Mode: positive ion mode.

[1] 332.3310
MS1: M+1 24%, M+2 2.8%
strong (>30%): 332.331 [precursor] 91.054 [C7H7+]
medium (5-30%): 240.268 [C16H34N+] 65.038 [C5H5+] 58.065 [C3H8N+]
The ion is C23H42N+. Class: Benzene and substituted derivatives. tR 9.5 min. Energy setting: 60.

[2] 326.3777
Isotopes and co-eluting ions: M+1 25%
strong (>30%): 326.378 [precursor]
medium (5-30%): 186.222 [C12H28N+] 58.065 [C3H8N+] 57.070 [C4H9+]
weak (<5%): 184.206 [C12H26N+] 85.101 [C6H13+] 84.960 71.085 [C5H11+] 53.002
The ion is C22H48N+. Class: Organonitrogen compounds. tR 9.7 min. Energy setting: 60.

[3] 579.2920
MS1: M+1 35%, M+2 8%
strong (>30%): 301.141 [C16H22NaO4+]
medium (5-30%): 302.145
The ion is C32H44NaO8+. tR 9.5 min. Energy setting: 60.

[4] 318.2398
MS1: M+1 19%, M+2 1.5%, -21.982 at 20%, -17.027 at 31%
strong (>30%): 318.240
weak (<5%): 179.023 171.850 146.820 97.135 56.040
Unknown. tR 9.4 min. Energy setting: 60.

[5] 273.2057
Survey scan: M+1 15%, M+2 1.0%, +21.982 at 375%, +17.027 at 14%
strong (>30%): 139.112 [C9H15O+] 121.101 [C9H13+] 95.085 [C7H11+] 93.070 [C7H9+] 81.070 [C6H9+] 79.054 [C6H7+] 69.070 [C5H9+] 55.054 [C4H7+]
medium (5-30%): 217.143 [C11H21O4+] 203.128 [C10H19O4+] 167.107 149.096 [C10H13O+] 131.085 [C10H11+] 111.117 [C8H15+] 107.085 [C8H11+] 105.045 97.101 [C7H13+] 97.065 [C6H9O+] 91.054 [C7H7+] 83.049 [C5H7O+] 67.054 [C5H7+] 57.070 [C4H9+]
weak (<5%): 185.117 [C10H17O3+] 171.137 [C10H19O2+] 105.070 [C8H9+] 73.065 [C4H9O+]
Likely formula C15H28O4 ([M+H]+, ion C15H29O4+). Class: Fatty Acyls. tR 9.8 min. Energy setting: 60.
Possible structures for C15H28O4 [M+H]+ (probability): 10-O-butyl 1-O-methyl decanedioate, CCCCOC(=O)CCCCCCCCC(=O)OC (0.48); none of these (0.52)

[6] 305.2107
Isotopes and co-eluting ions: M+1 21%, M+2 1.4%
strong (>30%): 263.201 [C17H27O2+] 57.070 [C4H9+]
medium (5-30%): 305.211 [precursor] 235.169 [C15H23O2+] 232.182 219.174 [C15H23O+] 217.159 [C15H21O+] 179.107 [C11H15O2+] 161.096 [C11H13O+]
weak (<5%): 203.143 [C14H19O+] 189.127 [C13H17O+] 91.054 [C7H7+]
The ion is C19H29O3+. tR 9.5 min. Energy setting: 60.

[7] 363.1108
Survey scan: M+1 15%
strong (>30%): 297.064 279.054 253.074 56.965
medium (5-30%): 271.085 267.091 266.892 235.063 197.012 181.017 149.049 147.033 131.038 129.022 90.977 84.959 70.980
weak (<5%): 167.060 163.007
Unassigned. tR 9.5 min. Energy setting: 60.

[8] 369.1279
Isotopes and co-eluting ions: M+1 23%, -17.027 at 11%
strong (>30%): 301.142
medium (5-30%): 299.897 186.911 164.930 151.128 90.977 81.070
No confident match or formula. tR 9.5 min. Energy setting: 60.

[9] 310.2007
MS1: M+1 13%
strong (>30%): 149.023 [C8H5O3+]
medium (5-30%): 121.029 [C7H5O2+] 65.039 [C5H5+]
weak (<5%): 121.040
The ion is C17H28NO4+. Class: Benzene and substituted derivatives. tR 9.5 min. Energy setting: 60.

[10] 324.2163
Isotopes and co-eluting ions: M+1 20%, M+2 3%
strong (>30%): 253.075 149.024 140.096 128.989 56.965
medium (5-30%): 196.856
Unassigned. tR 9.5 min. Energy setting: 60.

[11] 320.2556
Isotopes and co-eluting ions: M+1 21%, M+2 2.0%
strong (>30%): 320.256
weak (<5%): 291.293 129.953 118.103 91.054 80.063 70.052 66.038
No confident match or formula. tR 9.6 min. Energy setting: 60.

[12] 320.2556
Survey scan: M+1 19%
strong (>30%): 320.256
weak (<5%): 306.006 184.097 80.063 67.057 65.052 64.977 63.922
Not annotated. tR 9.7 min. Energy setting: 60.

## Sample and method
Organism: Quercus ilex
Acquired on: Thermo Q Exactive Orbitrap
Method: positive mode
Material: leaf
Treatment: control (watered, not inoculated)
Time: day 12
This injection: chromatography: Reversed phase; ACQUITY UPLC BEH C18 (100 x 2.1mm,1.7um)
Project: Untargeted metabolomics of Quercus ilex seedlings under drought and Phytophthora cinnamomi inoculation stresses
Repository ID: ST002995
